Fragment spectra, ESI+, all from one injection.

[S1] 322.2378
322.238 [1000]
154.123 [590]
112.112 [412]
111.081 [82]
Ion formula C19H32NO3+; adduct and structure open. tR 416 s.

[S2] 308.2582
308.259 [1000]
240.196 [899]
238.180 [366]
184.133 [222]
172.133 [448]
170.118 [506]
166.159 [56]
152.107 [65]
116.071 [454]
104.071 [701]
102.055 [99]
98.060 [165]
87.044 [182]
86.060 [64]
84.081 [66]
Peaks explained: 240.196 C14H26NO2+, 170.118 C9H16NO2+, 116.071 C5H10NO2+, 104.071 C4H10NO2+. Ion formula C19H34NO2+; adduct and structure open. tR 418 s.

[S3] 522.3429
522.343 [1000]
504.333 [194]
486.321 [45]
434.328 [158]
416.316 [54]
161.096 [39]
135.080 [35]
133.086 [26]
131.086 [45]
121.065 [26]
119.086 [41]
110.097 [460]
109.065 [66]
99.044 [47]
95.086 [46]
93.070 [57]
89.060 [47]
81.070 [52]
Peaks explained: 504.333 C29H46NO6+, 434.328 C26H44NO4+, 110.097 C7H12N+. Ion formula C29H48NO7+; adduct and structure open. tR 418 s.

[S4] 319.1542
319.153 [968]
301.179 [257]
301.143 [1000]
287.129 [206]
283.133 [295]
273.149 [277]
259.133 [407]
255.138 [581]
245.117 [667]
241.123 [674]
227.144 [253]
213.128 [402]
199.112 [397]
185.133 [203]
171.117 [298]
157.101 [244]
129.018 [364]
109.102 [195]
Ion formula C18H23O5+; adduct and structure open. tR 419 s.

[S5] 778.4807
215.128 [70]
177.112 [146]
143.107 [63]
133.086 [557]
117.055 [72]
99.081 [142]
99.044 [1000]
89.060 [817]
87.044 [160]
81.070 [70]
Likely formula C35H68O17 ([M+NH4]+, ion C35H72NO17+). tR 421 s.
Chance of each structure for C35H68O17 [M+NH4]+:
- 16% C#CCOCCOCCOCCOCCOCCOCCOCCOCCOCCOCCOCCOCCOCCOCCOCCOCCO
- 84% not listed

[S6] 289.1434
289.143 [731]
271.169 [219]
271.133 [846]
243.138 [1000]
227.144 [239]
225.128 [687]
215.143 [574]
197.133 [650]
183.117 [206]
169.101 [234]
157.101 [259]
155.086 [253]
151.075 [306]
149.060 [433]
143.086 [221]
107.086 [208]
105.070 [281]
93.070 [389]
Fragments: 271.133 C17H19O3+, 243.138 C16H19O2+, 225.128 C16H17O+, 197.133 C15H17+. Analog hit: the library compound | CC1C(=O)OC2C3=C(CO)C(=O)C=CC3(C)CCC12 | [M+H]+ | delta +26.0157 | +C2H2. So [M+H]+ of C17H20O4. The link is tentative. tR 422 s.

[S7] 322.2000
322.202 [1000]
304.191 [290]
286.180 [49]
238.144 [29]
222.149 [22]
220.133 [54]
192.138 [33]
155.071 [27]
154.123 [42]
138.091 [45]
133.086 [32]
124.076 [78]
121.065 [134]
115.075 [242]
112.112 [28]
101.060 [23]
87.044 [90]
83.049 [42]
Ion formula C18H28NO4+; adduct and structure open. tR 422 s.

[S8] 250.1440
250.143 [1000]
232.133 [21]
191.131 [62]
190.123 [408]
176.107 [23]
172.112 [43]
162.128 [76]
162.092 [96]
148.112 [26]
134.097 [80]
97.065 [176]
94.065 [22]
Ion formula C14H20NO3+; adduct and structure open. tR 423 s.

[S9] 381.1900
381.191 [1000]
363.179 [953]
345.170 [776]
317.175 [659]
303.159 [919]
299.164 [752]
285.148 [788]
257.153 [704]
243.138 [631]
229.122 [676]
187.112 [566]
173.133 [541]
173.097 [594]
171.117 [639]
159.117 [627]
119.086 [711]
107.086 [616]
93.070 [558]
Fragment formulas: 363.179 C20H27O6+, 345.170 C20H25O5+, 303.159 C18H23O4+, 299.164 C19H23O3+, 285.148 C18H21O3+, 119.086 C9H11+. Likely formula C20H28O7 ([M+H]+, ion C20H29O7+). tR 423 s.

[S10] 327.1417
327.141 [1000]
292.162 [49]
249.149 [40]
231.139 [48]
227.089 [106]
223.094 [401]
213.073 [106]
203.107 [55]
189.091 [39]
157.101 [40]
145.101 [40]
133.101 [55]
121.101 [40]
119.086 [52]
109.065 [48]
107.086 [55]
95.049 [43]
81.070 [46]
Likely formula C14H24O7 ([M+Na]+, ion C14H24NaO7+). tR 424 s.

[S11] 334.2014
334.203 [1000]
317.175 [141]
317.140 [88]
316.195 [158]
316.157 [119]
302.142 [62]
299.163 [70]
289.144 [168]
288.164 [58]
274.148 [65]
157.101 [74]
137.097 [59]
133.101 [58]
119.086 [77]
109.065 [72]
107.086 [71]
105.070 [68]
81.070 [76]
Fragments: 317.175 C19H25O4+, 289.144 C17H21O4+, 119.086 C9H11+, 81.070 C6H9+. Ion formula C19H28NO4+; adduct and structure open. tR 429 s.

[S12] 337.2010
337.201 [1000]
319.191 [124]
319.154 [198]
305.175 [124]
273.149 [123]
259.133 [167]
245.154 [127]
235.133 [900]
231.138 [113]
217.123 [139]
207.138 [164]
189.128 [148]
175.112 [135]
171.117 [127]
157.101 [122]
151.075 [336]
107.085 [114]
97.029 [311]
Ion formula C19H29O5+; adduct and structure open. tR 429 s.

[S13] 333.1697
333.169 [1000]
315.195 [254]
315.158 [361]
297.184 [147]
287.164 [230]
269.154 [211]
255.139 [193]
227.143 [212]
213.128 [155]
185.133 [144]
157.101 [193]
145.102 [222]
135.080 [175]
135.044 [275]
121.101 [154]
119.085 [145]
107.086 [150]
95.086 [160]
Fragments: 315.158 C19H23O4+, 287.164 C18H23O3+, 269.154 C18H21O2+, 227.143 C16H19O+, 145.102 C11H13+, 135.044 C8H7O2+. Ion formula C19H25O5+; adduct and structure open. tR 430 s.

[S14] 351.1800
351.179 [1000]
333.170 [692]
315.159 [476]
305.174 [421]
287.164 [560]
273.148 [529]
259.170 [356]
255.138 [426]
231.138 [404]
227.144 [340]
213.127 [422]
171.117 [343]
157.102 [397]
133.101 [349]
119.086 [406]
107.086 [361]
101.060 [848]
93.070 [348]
Ion formula C19H27O6+; adduct and structure open. tR 430 s.

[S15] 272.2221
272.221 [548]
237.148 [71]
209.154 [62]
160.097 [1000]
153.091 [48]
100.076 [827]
Fragments: 209.154 C13H21O2+, 160.097 C7H14NO3+, 100.076 C5H10NO+. Likely formula C15H29NO3 ([M+H]+, ion C15H30NO3+). tR 431 s.

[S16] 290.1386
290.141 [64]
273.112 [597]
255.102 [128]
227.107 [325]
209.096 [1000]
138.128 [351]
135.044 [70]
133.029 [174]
Fragments: 273.112 C16H17O4+, 227.107 C15H15O2+, 209.096 C15H13O+. Ion formula C16H20NO4+; adduct and structure open. tR 433 s.

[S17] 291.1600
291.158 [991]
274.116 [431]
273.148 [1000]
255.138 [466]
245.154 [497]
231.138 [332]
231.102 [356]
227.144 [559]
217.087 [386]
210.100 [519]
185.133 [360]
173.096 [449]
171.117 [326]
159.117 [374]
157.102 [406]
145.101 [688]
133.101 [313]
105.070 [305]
Ion formula C17H23O4+; adduct and structure open. tR 433 s.

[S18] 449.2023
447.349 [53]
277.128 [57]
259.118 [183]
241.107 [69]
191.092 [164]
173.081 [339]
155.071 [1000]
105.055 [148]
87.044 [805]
Peaks explained: 155.071 C8H11O3+, 87.044 C4H7O2+. Ion formula C20H33O11+; adduct and structure open. Class: Carboxylic acids and derivatives. tR 434 s.

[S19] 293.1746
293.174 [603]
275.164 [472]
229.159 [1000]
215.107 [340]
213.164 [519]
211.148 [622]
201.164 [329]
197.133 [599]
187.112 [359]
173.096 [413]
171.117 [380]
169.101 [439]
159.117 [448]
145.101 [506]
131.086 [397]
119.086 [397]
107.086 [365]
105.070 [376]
Fragments: 275.164 C17H23O3+, 229.159 C16H21O+, 213.164 C16H21+, 211.148 C16H19+, 197.133 C15H17+, 145.101 C11H13+. Likely formula C17H24O4 ([M+H]+, ion C17H25O4+). tR 438 s.
Chance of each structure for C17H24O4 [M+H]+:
- 12% CC12C(=O)OC3CC4CCCCC4C4(CCC1(O)OC4)C32 (in silico)
- 6% CC1CC2OC(=O)C3(C)CCCC(C)(C23)C12CCC(=O)O2
- 5% CC1(C(=O)O)CCCC2(C)C3CCC(=O)C=C3C(O)CC12
- 77% not listed

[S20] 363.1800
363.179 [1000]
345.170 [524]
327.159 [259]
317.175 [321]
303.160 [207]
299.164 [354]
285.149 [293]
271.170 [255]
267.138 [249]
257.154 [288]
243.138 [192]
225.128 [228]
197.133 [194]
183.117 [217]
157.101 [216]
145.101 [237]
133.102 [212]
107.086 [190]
Fragments: 345.170 C20H25O5+, 299.164 C19H23O3+. Ion formula C20H27O6+; adduct and structure open. tR 439 s.

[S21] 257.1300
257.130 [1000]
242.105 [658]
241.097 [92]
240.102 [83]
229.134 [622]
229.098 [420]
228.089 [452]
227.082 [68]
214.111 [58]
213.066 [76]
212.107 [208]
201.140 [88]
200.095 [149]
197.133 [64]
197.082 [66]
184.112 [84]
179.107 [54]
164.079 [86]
Fragments: 229.134 C14H17N2O+, 229.098 C13H13N2O2+. Ion formula C15H17N2O2+; adduct and structure open. tR 439 s.

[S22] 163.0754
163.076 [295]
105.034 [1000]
Ion formula C10H11O2+; adduct and structure open. tR 440 s.

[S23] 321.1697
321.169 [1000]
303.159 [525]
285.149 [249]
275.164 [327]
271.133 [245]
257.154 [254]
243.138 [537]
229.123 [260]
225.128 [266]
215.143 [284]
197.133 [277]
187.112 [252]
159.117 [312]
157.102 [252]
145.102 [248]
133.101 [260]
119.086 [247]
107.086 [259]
Fragments: 303.159 C18H23O4+, 275.164 C17H23O3+, 243.138 C16H19O2+, 215.143 C15H19O+, 197.133 C15H17+, 159.117 C12H15+. Likely formula C18H24O5 ([M+H]+, ion C18H25O5+). tR 440 s.

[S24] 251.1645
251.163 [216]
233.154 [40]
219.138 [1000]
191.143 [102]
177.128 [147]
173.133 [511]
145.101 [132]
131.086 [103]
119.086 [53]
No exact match. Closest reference: Methyl jasmonate, CCC=CCC1C(=O)CCC1CC(=O)OC ([M+H]+ 225.1485), shifted by +26.0157 (+C2H2). That gives C15H22O3 ([M+H]+). Reads as C2H2 more (two carbons and a double bond). The scaffold is a hypothesis. tR 442 s.

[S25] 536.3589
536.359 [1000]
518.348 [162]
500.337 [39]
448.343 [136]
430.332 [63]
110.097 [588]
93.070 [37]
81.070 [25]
Ion formula C30H50NO7+; adduct and structure open. tR 443 s.

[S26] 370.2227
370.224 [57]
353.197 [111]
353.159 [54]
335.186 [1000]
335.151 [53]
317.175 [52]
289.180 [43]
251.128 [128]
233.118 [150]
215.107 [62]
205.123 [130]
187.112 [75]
Likely formula C19H28O6 ([M+NH4]+, ion C19H32NO6+). tR 444 s.

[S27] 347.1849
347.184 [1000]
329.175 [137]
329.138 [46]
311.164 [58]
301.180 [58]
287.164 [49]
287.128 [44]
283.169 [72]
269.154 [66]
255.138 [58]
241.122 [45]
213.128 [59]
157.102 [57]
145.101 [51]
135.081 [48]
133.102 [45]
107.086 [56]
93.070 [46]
Ion formula C20H27O5+; adduct and structure open. tR 444 s.

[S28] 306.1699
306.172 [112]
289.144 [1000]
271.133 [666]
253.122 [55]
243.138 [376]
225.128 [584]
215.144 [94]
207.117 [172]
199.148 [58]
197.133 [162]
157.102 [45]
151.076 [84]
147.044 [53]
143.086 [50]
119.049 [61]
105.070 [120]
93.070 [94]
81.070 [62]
Fragments: 289.144 C17H21O4+, 271.133 C17H19O3+, 243.138 C16H19O2+, 225.128 C16H17O+, 207.117 C16H15+, 197.133 C15H17+. Level 3: related to the [M+NH4]+ ion of 11a-Hydroxy-4,4,9-trimethyl-9-vinyl-1,2,3,4,9,10,11,11a-octahydrodibenzo[c,e]oxepine-5,7-dione, C=CC1(C)C=C2C(=O)OC(=O)C3=C(CCCC3(C)C)C2(O)CC1, with -C2H4 (-28.0313 Da). That gives C17H20O4 ([M+NH4]+). Treat the relationship as a lead only. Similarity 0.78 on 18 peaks. tR 444 s.

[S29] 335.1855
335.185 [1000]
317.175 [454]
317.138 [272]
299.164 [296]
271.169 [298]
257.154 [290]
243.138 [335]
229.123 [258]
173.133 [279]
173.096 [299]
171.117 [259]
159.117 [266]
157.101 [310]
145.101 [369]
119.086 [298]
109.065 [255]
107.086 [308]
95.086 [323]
Ion formula C19H27O5+; adduct and structure open. Possibly an in-source product of S26. tR 445 s.

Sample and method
Study organism: Coral reef
Preparation in this study: Solid-phase extraction of dissolved organic matter from seawater incubations; LC-MS/MS on Q Exactive; feature-based molecular networking with MZmine2.
Material: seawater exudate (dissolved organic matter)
Setting: coral reef, Mo'orea (mesocosm incubation)
Title: IIN - Coral Reef Metabolites Moorea
Tags: GNPS, iin, coral reef, Moorea
